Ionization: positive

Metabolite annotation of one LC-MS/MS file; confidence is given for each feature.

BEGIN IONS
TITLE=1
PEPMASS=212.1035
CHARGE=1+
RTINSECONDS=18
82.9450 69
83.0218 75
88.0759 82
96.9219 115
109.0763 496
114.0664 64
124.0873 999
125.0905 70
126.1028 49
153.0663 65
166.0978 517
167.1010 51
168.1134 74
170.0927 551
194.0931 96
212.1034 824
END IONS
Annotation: Formula C9H13N3O3, ion [M+H]+. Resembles N-Acetyl-3-methylhistidine (CC(=O)NC(Cc1cncn1C)C(=O)O) but not peak for peak; possibly an isomer. Compound class: Carboxylic acids and derivatives.
Peaks:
  m/z 212.1034 precursor
  m/z 194.0931 C9H12N3O2+
  m/z 170.0927 C7H12N3O2+
  m/z 168.1134 C8H14N3O+
  m/z 166.0978 C8H12N3O+
  m/z 153.0663 C7H9N2O2+
  m/z 126.1028 C6H12N3+
  m/z 124.0873 C6H10N3+
  m/z 114.0664 C4H8N3O+
  m/z 109.0763 C6H9N2+

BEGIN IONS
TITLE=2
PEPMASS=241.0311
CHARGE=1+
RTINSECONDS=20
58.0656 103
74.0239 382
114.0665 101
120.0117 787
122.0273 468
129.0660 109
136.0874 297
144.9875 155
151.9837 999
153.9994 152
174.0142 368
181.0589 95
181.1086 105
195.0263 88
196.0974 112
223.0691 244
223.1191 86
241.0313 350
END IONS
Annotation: Tentative: Cystine (C6H12N2O4S2, [M+H]+), NC(CSSCC(N)C(=O)O)C(=O)O, or a close isomer. Compound class: Organic acids and derivatives / Carboxylic acids and derivatives.
Peaks:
  m/z 241.0313 precursor
  m/z 195.0263 C5H11N2O2S2+
  m/z 153.9994 C3H8NO2S2+
  m/z 151.9837 C3H6NO2S2+
  m/z 122.0273 C3H8NO2S+
  m/z 120.0117 C3H6NO2S+
  m/z 74.0239 C2H4NO2+

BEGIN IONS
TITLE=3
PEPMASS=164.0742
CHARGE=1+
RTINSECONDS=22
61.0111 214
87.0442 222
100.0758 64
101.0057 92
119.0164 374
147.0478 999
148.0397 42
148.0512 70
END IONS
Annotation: Composition C6H14NO2S+; not identified further. Class: Carboxylic acids and derivatives. Confidence 1.00.
Peaks:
  m/z 147.0478 C6H11O2S+
  m/z 119.0164 C4H7O2S+
  m/z 101.0057 C4H5OS+
  m/z 100.0758 C5H10NO+
  m/z 87.0442 C4H7O2+
  m/z 61.0111 C2H5S+

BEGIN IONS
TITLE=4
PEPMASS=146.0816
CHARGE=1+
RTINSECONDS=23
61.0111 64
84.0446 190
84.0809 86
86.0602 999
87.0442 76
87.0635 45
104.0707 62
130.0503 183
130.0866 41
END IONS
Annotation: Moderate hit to 4-acetamidobutanoate, N(CCCC(=O)O)C(C)=O; C6H11NO3 as [M+H]+. The formula is firmer than the structure. Class: Organic acids and derivatives / Carboxylic acids and derivatives.
Peaks:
  m/z 104.0707 C4H10NO2+
  m/z 87.0442 C4H7O2+
  m/z 86.0602 C4H8NO+
  m/z 84.0809 C5H10N+

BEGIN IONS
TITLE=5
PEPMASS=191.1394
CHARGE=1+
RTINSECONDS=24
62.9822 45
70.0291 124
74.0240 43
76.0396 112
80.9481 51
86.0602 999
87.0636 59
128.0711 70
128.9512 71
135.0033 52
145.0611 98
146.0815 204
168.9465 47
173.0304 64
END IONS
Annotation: Composition C8H19N2O3+; not identified further. Class: Carboxylic acids and derivatives. Confidence 0.99.
Peaks:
  m/z 146.0815 C6H12NO3+
  m/z 128.0711 C6H10NO2+
  m/z 86.0602 C4H8NO+
  m/z 76.0396 C2H6NO2+
  m/z 74.0240 C2H4NO2+
  m/z 70.0291 C3H4NO+

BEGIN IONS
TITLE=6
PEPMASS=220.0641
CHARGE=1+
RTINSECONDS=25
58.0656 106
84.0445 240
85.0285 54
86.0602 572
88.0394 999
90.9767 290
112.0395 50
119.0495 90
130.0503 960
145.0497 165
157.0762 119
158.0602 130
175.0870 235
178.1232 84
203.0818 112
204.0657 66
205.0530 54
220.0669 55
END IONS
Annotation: Likely formula C8H13NO4S ([M+H]+, ion C8H14NO4S+). Class: Carboxylic acids and derivatives. Confidence 0.93.
Peaks:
  m/z 220.0669 precursor
  m/z 145.0497 C6H9O4+
  m/z 130.0503 C5H8NO3+
  m/z 119.0495 C8H7O+
  m/z 112.0395 C5H6NO2+
  m/z 88.0394 C3H6NO2+
  m/z 86.0602 C4H8NO+
  m/z 85.0285 C4H5O2+
  m/z 84.0445 C4H6NO+
  m/z 58.0656 C3H8N+
Ranked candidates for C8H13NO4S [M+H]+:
  N-acetyl-S-(1Z)-propenyl-cysteine-sulfoxide, CC=CS(=O)CC(NC(C)=O)C(=O)O (0.19)
  other (0.81)

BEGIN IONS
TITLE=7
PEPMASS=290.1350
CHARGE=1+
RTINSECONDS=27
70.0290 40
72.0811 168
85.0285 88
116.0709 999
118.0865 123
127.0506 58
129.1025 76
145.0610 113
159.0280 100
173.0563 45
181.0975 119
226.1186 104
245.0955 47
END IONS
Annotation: Likely formula C11H19N3O6 ([M+H]+, ion C11H20N3O6+). Confidence 0.99.
Peaks:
  m/z 226.1186 C10H16N3O3+
  m/z 181.0975 C9H13N2O2+
  m/z 173.0563 C6H9N2O4+
  m/z 159.0280 C4H5N3O4+•
  m/z 145.0610 C5H9N2O3+
  m/z 129.1025 C6H13N2O+
  m/z 127.0506 C5H7N2O2+
  m/z 118.0865 C5H12NO2+
  m/z 116.0709 C5H10NO2+
  m/z 85.0285 C4H5O2+
  m/z 72.0811 C4H10N+
  m/z 70.0290 C3H4NO+
Ranked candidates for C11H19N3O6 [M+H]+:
  Asp-Gly-Val, CC(C)C(NC(=O)CNC(=O)C(N)CC(=O)O)C(=O)O (0.45)
  other (0.55)

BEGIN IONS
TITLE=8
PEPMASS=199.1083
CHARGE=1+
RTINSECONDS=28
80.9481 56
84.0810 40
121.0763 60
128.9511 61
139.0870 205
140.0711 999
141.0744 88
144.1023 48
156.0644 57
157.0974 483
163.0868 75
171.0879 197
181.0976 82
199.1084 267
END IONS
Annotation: Likely formula C9H14N2O3 ([M+H]+, ion C9H15N2O3+). Confidence 0.82.
Peaks:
  m/z 199.1084 precursor
  m/z 181.0976 C9H13N2O2+
  m/z 163.0868 C9H11N2O+
  m/z 157.0974 C7H13N2O2+
  m/z 144.1023 C7H14NO2+
  m/z 140.0711 C7H10NO2+
  m/z 139.0870 C7H11N2O+
  m/z 121.0763 C7H9N2+
  m/z 84.0810 C5H10N+
